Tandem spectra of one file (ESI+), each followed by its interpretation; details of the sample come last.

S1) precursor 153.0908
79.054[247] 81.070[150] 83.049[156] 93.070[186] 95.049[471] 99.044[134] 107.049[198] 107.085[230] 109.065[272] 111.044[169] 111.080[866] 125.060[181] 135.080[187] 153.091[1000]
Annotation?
Composition C9H13O2+; not identified further. Estimated probability 1.00. RT = 0.7 min.
Peak formulas, by exact mass: 79.054: C6H7+ (loss of C3H6O2) | 81.070: C6H9+ (loss of C3H4O2) | 83.049: C5H7O+ (loss of C4H6O) | 93.070: C7H9+ (loss of C2H4O2) | 95.049: C6H7O+ (loss of C3H6O) | 99.044: C5H7O2+ (loss of C4H6) | 107.049: C7H7O+ (loss of C2H6O) | 107.085: C8H11+ (loss of CH2O2) | 109.065: C7H9O+ (loss of C2H4O) | 111.044: C6H7O2+ (loss of C3H6) | 111.080: C7H11O+ (loss of C2H2O) | 125.060: C7H9O2+ (loss of C2H4) | 153.091: C9H13O2+ (precursor)

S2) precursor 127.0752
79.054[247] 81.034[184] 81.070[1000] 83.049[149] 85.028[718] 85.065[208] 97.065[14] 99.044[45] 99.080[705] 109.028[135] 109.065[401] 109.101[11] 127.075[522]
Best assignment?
Composition C7H11O2+; not identified further. Estimated probability 1.00. RT = 0.7 min.
Peak formulas, by exact mass: 79.054: C6H7+ (loss of CH4O2) | 81.034: C5H5O+ (loss of C2H6O) | 81.070: C6H9+ (loss of CH2O2) | 83.049: C5H7O+ (loss of C2H4O) | 85.028: C4H5O2+ (loss of C3H6) | 85.065: C5H9O+ (loss of C2H2O) | 99.044: C5H7O2+ (loss of C2H4) | 99.080: C6H11O+ (loss of CO) | 109.065: C7H9O+ (loss of H2O) | 127.075: C7H11O2+ (precursor)

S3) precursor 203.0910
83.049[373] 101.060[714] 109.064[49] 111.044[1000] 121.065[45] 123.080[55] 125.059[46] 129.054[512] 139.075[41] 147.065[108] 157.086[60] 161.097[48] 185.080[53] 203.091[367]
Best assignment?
Composition C9H15O5+; not identified further. Estimated probability 1.00. RT = 0.7 min.
Peak formulas, by exact mass: 83.049: C5H7O+ | 101.060: C5H9O2+ | 109.064: C7H9O+ (loss of C2H6O4) | 111.044: C6H7O2+ (loss of C3H8O3) | 121.065: C8H9O+ (loss of CH6O4) | 125.059: C7H9O2+ (loss of C2H6O3) | 129.054: C6H9O3+ (loss of C3H6O2) | 139.075: C8H11O2+ (loss of CH2O2 + H2O) | 147.065: C6H11O4+ (loss of C3H4O) | 157.086: C8H13O3+ (loss of CH2O2) | 185.080: C9H13O4+ (loss of H2O) | 203.091: C9H15O5+ (precursor)

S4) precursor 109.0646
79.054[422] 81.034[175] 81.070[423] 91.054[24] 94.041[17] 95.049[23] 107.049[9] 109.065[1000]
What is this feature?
Composition C7H9O+; not identified further. Estimated probability 1.00. RT = 0.7 min.
Peak formulas, by exact mass: 79.054: C6H7+ (loss of CH2O) | 81.034: C5H5O+ (loss of C2H4) | 81.070: C6H9+ (loss of CO) | 91.054: C7H7+ (loss of H2O) | 95.049: C6H7O+ (loss of CH2) | 109.065: C7H9O+ (precursor)

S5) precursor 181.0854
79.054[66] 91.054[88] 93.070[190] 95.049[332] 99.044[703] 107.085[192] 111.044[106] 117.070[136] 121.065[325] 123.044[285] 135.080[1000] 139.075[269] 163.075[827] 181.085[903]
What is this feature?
Composition C10H13O3+; not identified further. Estimated probability 1.00. RT = 0.7 min.
Peak formulas, by exact mass: 79.054: C6H7+ | 91.054: C7H7+ (loss of C3H6O3) | 93.070: C7H9+ (loss of C3H4O3) | 95.049: C6H7O+ (loss of C4H6O2) | 99.044: C5H7O2+ (loss of C5H6O) | 107.085: C8H11+ (loss of C2H2O3) | 111.044: C6H7O2+ (loss of C4H6O) | 117.070: C9H9+ (loss of CH2O2 + H2O) | 121.065: C8H9O+ (loss of C2H4O2) | 123.044: C7H7O2+ (loss of C3H6O) | 139.075: C8H11O2+ (loss of C2H2O) | 163.075: C10H11O2+ (loss of H2O) | 181.085: C10H13O3+ (precursor)

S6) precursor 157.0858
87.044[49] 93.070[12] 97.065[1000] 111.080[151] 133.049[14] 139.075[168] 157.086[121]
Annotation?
Composition C8H13O3+; not identified further. Estimated probability 1.00. RT = 0.7 min.
Peak formulas, by exact mass: 87.044: C4H7O2+ (loss of C4H6O) | 97.065: C6H9O+ (loss of C2H4O2) | 111.080: C7H11O+ (loss of CH2O2) | 139.075: C8H11O2+ (loss of H2O) | 157.086: C8H13O3+ (precursor)

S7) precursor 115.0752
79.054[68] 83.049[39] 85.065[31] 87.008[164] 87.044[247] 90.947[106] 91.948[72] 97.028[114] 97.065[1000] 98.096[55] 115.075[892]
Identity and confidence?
Ion C6H11O2+, likely [M+H]+ of C6H10O2; structure open. Estimated probability 0.97. RT = 0.8 min.
Peak formulas, by exact mass: 79.054: C6H7+ (loss of 2 H2O) | 87.044: C4H7O2+ (loss of C2H4) | 97.065: C6H9O+ (loss of H2O) | 115.075: C6H11O2+ (precursor)
Chance of each structure for C6H10O2 [M+H]+: 3-hexenoic acid, CCC=CCC(=O)O 0.07 | Adipaldehyde, O=CCCCCC=O 0.06 | 4-methyl-2-oxopentanal, CC(C)CC(=O)C=O 0.05 | 2,3-hexanedione, CCCC(=O)C(C)=O 0.05 | Hexane-2,5-dione, CC(=O)CCC(C)=O 0.04 | other 0.73

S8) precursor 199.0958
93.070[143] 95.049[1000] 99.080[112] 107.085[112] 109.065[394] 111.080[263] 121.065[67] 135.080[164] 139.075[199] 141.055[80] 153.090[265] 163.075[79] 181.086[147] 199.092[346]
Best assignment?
Ion C10H15O4+, likely [M+H]+ of C10H14O4; structure open. Estimated probability 0.85. RT = 0.8 min.
Peak formulas, by exact mass: 93.070: C7H9+ | 95.049: C6H7O+ | 99.080: C6H11O+ | 107.085: C8H11+ (loss of C2H4O4) | 109.065: C7H9O+ (loss of C3H6O3) | 111.080: C7H11O+ (loss of C3H4O3) | 121.065: C8H9O+ (loss of C2H6O3) | 139.075: C8H11O2+ (loss of C2H4O2) | 141.055: C7H9O3+ (loss of C3H6O) | 153.090: C9H13O2+ (loss of CH2O2) | 163.075: C10H11O2+ (loss of 2 H2O) | 181.086: C10H13O3+ (loss of H2O)

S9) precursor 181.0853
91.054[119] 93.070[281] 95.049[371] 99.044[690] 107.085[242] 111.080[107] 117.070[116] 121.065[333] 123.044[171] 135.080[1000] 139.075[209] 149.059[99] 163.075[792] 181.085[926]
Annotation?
Composition C10H13O3+; not identified further. Estimated probability 1.00. RT = 0.8 min.
Peak formulas, by exact mass: 91.054: C7H7+ (loss of C3H6O3) | 93.070: C7H9+ (loss of C3H4O3) | 95.049: C6H7O+ (loss of C4H6O2) | 99.044: C5H7O2+ (loss of C5H6O) | 107.085: C8H11+ (loss of C2H2O3) | 111.080: C7H11O+ (loss of C3H2O2) | 117.070: C9H9+ (loss of CH2O2 + H2O) | 121.065: C8H9O+ (loss of C2H4O2) | 123.044: C7H7O2+ (loss of C3H6O) | 139.075: C8H11O2+ (loss of C2H2O) | 149.059: C9H9O2+ (loss of CH4O) | 163.075: C10H11O2+ (loss of H2O) | 181.085: C10H13O3+ (precursor)

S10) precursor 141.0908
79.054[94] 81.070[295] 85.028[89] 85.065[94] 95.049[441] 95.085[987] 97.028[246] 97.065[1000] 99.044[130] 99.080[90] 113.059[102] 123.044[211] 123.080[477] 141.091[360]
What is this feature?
Composition C8H13O2+; not identified further. Estimated probability 1.00. RT = 0.8 min.
Peak formulas, by exact mass: 79.054: C6H7+ (loss of C2H6O2) | 81.070: C6H9+ (loss of C2H4O2) | 85.028: C4H5O2+ (loss of C4H8) | 85.065: C5H9O+ (loss of C3H4O) | 95.049: C6H7O+ (loss of C2H6O) | 95.085: C7H11+ (loss of CH2O2) | 97.028: C5H5O2+ (loss of C3H8) | 97.065: C6H9O+ (loss of C2H4O) | 99.044: C5H7O2+ (loss of C3H6) | 99.080: C6H11O+ (loss of C2H2O) | 113.059: C6H9O2+ (loss of C2H4) | 141.091: C8H13O2+ (precursor)

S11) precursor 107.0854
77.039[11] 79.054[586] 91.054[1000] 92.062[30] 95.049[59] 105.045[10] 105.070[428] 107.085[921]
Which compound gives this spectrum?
Composition C8H11+; not identified further. Estimated probability 1.00. RT = 0.9 min.
Peak formulas, by exact mass: 79.054: C6H7+ (loss of C2H4) | 91.054: C7H7+ (loss of CH4) | 107.085: C8H11+ (precursor)

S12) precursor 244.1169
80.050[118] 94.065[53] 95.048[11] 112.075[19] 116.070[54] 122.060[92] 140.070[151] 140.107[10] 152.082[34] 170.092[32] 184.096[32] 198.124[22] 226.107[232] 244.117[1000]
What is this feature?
Tentative composition C11H18NO5+. Estimated probability 0.84. RT = 0.9 min.
Peak formulas, by exact mass: 80.050: C5H6N+ | 94.065: C6H8N+ | 95.048: C6H7O+ | 112.075: C6H10NO+ | 116.070: C5H10NO2+ | 122.060: C7H8NO+ | 140.070: C7H10NO2+ | 140.107: C8H14NO+ | 184.096: C9H14NO3+ (loss of C2H4O2) | 226.107: C11H16NO4+ (loss of H2O) | 244.117: C11H18NO5+ (precursor)

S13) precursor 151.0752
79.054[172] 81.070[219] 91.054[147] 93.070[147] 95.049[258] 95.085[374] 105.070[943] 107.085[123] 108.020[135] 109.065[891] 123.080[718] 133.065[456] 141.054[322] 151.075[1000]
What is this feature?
Composition C9H11O2+; not identified further. Estimated probability 1.00. RT = 0.9 min.
Peak formulas, by exact mass: 79.054: C6H7+ (loss of C3H4O2) | 81.070: C6H9+ (loss of C3H2O2) | 91.054: C7H7+ (loss of C2H4O2) | 93.070: C7H9+ (loss of C2H2O2) | 95.049: C6H7O+ (loss of C3H4O) | 95.085: C7H11+ (loss of C2O2) | 105.070: C8H9+ (loss of CH2O2) | 107.085: C8H11+ (loss of CO2) | 108.020: C6H4O2+• | 109.065: C7H9O+ (loss of C2H2O) | 133.065: C9H9O+ (loss of H2O) | 151.075: C9H11O2+ (precursor)

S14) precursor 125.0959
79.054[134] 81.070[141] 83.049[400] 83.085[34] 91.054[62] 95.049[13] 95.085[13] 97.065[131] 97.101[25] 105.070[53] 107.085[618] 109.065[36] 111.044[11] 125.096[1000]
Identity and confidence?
Composition C8H13O+; not identified further. Likely class: Organooxygen compounds. Estimated probability 1.00. RT = 0.9 min.
Peak formulas, by exact mass: 79.054: C6H7+ (loss of C2H6O) | 81.070: C6H9+ (loss of C2H4O) | 83.049: C5H7O+ (loss of C3H6) | 83.085: C6H11+ (loss of C2H2O) | 91.054: C7H7+ (loss of CH6O) | 97.065: C6H9O+ (loss of C2H4) | 97.101: C7H13+ (loss of CO) | 107.085: C8H11+ (loss of H2O) | 109.065: C7H9O+ (loss of CH4)

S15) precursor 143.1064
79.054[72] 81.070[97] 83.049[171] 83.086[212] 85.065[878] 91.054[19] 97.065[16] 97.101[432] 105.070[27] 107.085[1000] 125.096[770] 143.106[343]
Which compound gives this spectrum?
Ion C8H15O2+, likely [M+H]+ of C8H14O2; structure open. Estimated probability 0.80. RT = 0.9 min.
Peak formulas, by exact mass: 79.054: C6H7+ (loss of C2H8O2) | 81.070: C6H9+ (loss of C2H6O2) | 83.049: C5H7O+ (loss of C3H8O) | 83.086: C6H11+ (loss of C2H4O2) | 85.065: C5H9O+ (loss of C3H6O) | 97.101: C7H13+ (loss of CH2O2) | 107.085: C8H11+ (loss of 2 H2O) | 143.106: C8H15O2+ (precursor)

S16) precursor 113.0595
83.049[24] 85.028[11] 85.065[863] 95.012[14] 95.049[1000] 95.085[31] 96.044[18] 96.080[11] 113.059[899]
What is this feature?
Ion C6H9O2+, likely [M+H]+ of C6H8O2; structure open. Estimated probability 0.92. RT = 0.9 min.
Peak formulas, by exact mass: 85.065: C5H9O+ (loss of CO) | 95.049: C6H7O+ (loss of H2O) | 113.059: C6H9O2+ (precursor)
Chance of each structure for C6H8O2 [M+H]+: 3-Methyl-1,2-cyclopentanedione, CC1CCC(=O)C1=O 0.13 | 4-methyl-2-oxopent-3-enal, CC(C)=CC(=O)C=O 0.06 | 2-methylpent-2-enedial, CC(C=O)=CCC=O 0.03 | other 0.78

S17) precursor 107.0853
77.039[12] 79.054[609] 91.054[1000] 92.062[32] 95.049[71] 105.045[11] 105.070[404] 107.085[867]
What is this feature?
Composition C8H11+; not identified further. Estimated probability 1.00. RT = 0.9 min.
Peak formulas, by exact mass: 79.054: C6H7+ (loss of C2H4) | 91.054: C7H7+ (loss of CH4) | 107.085: C8H11+ (precursor)

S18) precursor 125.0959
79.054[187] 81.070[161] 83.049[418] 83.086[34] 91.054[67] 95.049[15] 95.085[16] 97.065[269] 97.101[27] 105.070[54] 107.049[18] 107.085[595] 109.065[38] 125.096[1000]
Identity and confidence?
Composition C8H13O+; not identified further. Likely class: Organooxygen compounds. Estimated probability 1.00. RT = 1.0 min.
Peak formulas, by exact mass: 79.054: C6H7+ (loss of C2H6O) | 81.070: C6H9+ (loss of C2H4O) | 83.049: C5H7O+ (loss of C3H6) | 83.086: C6H11+ (loss of C2H2O) | 91.054: C7H7+ (loss of CH6O) | 97.065: C6H9O+ (loss of C2H4) | 97.101: C7H13+ (loss of CO) | 107.085: C8H11+ (loss of H2O) | 109.065: C7H9O+ (loss of CH4)

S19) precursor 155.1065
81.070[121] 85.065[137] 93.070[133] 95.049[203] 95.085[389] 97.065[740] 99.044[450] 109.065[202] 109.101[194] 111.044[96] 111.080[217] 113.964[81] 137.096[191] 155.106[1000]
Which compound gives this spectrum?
Ion C9H15O2+, likely [M+H]+ of C9H14O2; structure open. Estimated probability 0.85. RT = 1.0 min.
Peak formulas, by exact mass: 81.070: C6H9+ (loss of C3H6O2) | 85.065: C5H9O+ (loss of C4H6O) | 93.070: C7H9+ (loss of C2H6O2) | 95.049: C6H7O+ (loss of C3H8O) | 95.085: C7H11+ (loss of C2H4O2) | 97.065: C6H9O+ (loss of C3H6O) | 99.044: C5H7O2+ (loss of C4H8) | 109.065: C7H9O+ (loss of C2H6O) | 109.101: C8H13+ (loss of CH2O2) | 111.044: C6H7O2+ (loss of C3H8) | 111.080: C7H11O+ (loss of C2H4O) | 137.096: C9H13O+ (loss of H2O) | 155.106: C9H15O2+ (precursor)

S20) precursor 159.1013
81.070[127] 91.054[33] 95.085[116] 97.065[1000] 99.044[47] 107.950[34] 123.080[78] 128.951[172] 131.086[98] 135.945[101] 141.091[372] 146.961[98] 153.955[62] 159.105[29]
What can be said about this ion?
Ion C8H15O3+, likely [M+H]+ of C8H14O3; structure open. Estimated probability 0.91. RT = 1.0 min.
Peak formulas, by exact mass: 81.070: C6H9+ (loss of C2H6O3) | 95.085: C7H11+ (loss of CH2O2 + H2O) | 97.065: C6H9O+ (loss of C2H6O2) | 99.044: C5H7O2+ (loss of C3H8O) | 141.091: C8H13O2+ (loss of H2O)

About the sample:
Organism listed for the study: Homo sapiens
Mass spectrometer: Q Exactive
Setting: house
Extract: ethanol
Material: surface swab
Study: Homechem LCMS data
Keywords: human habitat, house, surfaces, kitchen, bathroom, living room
